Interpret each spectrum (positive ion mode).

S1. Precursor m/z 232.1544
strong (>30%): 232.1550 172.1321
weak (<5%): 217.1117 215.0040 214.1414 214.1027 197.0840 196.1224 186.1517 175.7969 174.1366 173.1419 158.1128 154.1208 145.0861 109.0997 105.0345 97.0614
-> Composition C11H22NO4+; not identified further. It comes off at 2.2 min.
Peak assignments: 232.1550: precursor; 172.1321: C9H18NO2+ (loss of C2H4O2); 145.0861: C7H13O3+ (loss of C4H9NO); 109.0997: C8H13+; 105.0345: C7H5O+

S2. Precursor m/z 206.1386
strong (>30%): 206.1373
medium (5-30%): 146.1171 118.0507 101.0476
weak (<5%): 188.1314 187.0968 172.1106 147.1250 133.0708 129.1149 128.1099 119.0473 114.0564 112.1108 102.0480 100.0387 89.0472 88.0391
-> Composition C9H20NO4+; not identified further. It comes off at 2.3 min.
Peak assignments: 206.1373: precursor; 146.1171: C7H16NO2+ (loss of C2H4O2); 118.0507: C4H8NO3+ (loss of C5H12O); 112.1108: C7H14N+ (loss of C2H6O4); 100.0387: C4H6NO2+; 88.0391: C3H6NO2+

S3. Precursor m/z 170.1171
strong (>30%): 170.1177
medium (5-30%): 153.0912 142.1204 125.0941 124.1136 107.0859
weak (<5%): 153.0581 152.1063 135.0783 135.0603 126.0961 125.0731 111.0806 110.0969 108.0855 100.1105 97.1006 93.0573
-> Composition C9H16NO2+; not identified further. It comes off at 2.5 min.
Peak assignments: 170.1177: precursor; 153.0912: C9H13O2+ (loss of NH3); 152.1063: C9H14NO+ (loss of H2O); 124.1136: C8H14N+ (loss of CH2O2); 111.0806: C7H11O+ (loss of C2H5NO); 110.0969: C7H12N+ (loss of C2H4O2); 107.0859: C8H11+ (loss of CH5NO2); 100.1105: C6H14N+ (loss of C3H2O2); 97.1006: C7H13+ (loss of C2H3NO2)

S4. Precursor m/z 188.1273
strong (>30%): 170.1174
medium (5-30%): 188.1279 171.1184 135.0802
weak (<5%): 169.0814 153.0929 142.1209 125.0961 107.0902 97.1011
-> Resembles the [M+H]+ spectrum of Azelaic acid (O=C(O)CCCCCCCC(=O)O, m/z 189.1121); the precursor differs by +HN -O. 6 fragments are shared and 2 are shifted. That gives C9H17NO3 ([M+H]+). The formula is firmer than the structure. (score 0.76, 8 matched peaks). It comes off at 2.5 min.
Peak assignments: 188.1279: precursor; 170.1174: C9H16NO2+ (loss of H2O); 153.0929: C9H13O2+ (loss of H2O + NH3); 135.0802: C9H11O+ (loss of 2 H2O + NH3); 125.0961: C8H13O+ (loss of CH5NO2); 97.1011: C7H13+ (loss of C2H5NO3)

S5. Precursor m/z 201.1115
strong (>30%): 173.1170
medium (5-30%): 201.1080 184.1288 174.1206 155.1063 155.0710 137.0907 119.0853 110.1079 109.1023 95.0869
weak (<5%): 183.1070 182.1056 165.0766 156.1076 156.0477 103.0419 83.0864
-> Composition C10H17O4+; not identified further. It comes off at 2.8 min.
Ranked candidates for C10H16O4 [M+H]+: Camphoric acid, CC1(C(=O)O)CCC(C(=O)O)C1(C)C 42%; not listed 58%
Peak assignments: 173.1170: C9H17O3+ (loss of CO); 155.1063: C9H15O2+ (loss of CH2O2); 155.0710: C8H11O3+ (loss of C2H6O); 119.0853: C9H11+ (loss of CH6O4); 109.1023: C8H13+ (loss of C2H4O4); 95.0869: C7H11+

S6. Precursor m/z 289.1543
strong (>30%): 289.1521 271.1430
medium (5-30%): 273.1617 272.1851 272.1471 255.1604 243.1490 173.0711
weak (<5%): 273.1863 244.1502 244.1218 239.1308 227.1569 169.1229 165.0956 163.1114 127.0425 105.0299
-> C16H21N2O3+; most likely C16H20N2O3 as [M+H]+. No structure assigned. It comes off at 3.5 min.
Peak assignments: 289.1521: precursor; 271.1430: C16H19N2O2+ (loss of H2O); 243.1490: C15H19N2O+ (loss of CH2O2); 173.0711: C10H9N2O+; 163.1114: C11H15O+

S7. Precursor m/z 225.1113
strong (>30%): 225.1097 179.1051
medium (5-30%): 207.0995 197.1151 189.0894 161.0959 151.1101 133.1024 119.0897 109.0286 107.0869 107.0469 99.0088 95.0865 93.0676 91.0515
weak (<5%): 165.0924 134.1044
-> Composition C12H17O4+; not identified further. It comes off at 3.5 min.
Peak assignments: 225.1097: precursor; 207.0995: C12H15O3+ (loss of H2O); 189.0894: C12H13O2+ (loss of 2 H2O); 179.1051: C11H15O2+ (loss of CH2O2); 165.0924: C10H13O2+ (loss of C2H4O2); 161.0959: C11H13O+ (loss of CH2O2 + H2O); 151.1101: C10H15O+ (loss of C2H2O3); 133.1024: C10H13+ (loss of C2H4O4); 109.0286: C6H5O2+; 107.0869: C8H11+; 99.0088: C4H3O3+; 95.0865: C7H11+

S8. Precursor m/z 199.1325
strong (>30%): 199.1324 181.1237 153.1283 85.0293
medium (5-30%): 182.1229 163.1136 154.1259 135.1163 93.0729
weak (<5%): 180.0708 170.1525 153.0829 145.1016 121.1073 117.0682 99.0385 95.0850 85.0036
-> Composition C11H19O3+; not identified further. It comes off at 3.7 min.
Peak assignments: 199.1324: precursor; 181.1237: C11H17O2+ (loss of H2O); 163.1136: C11H15O+ (loss of 2 H2O); 153.1283: C10H17O+ (loss of CH2O2); 135.1163: C10H15+ (loss of CH2O2 + H2O); 95.0850: C7H11+; 85.0293: C4H5O2+

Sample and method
Species: Homo sapiens
MS platform: maXis
Run details: method: reverse phase C18, positive ESI, maXis II; clinical group: deceased; material: skin swab; extract: 80% methanol; treatment: decomposition of donor body outdoors
Dataset: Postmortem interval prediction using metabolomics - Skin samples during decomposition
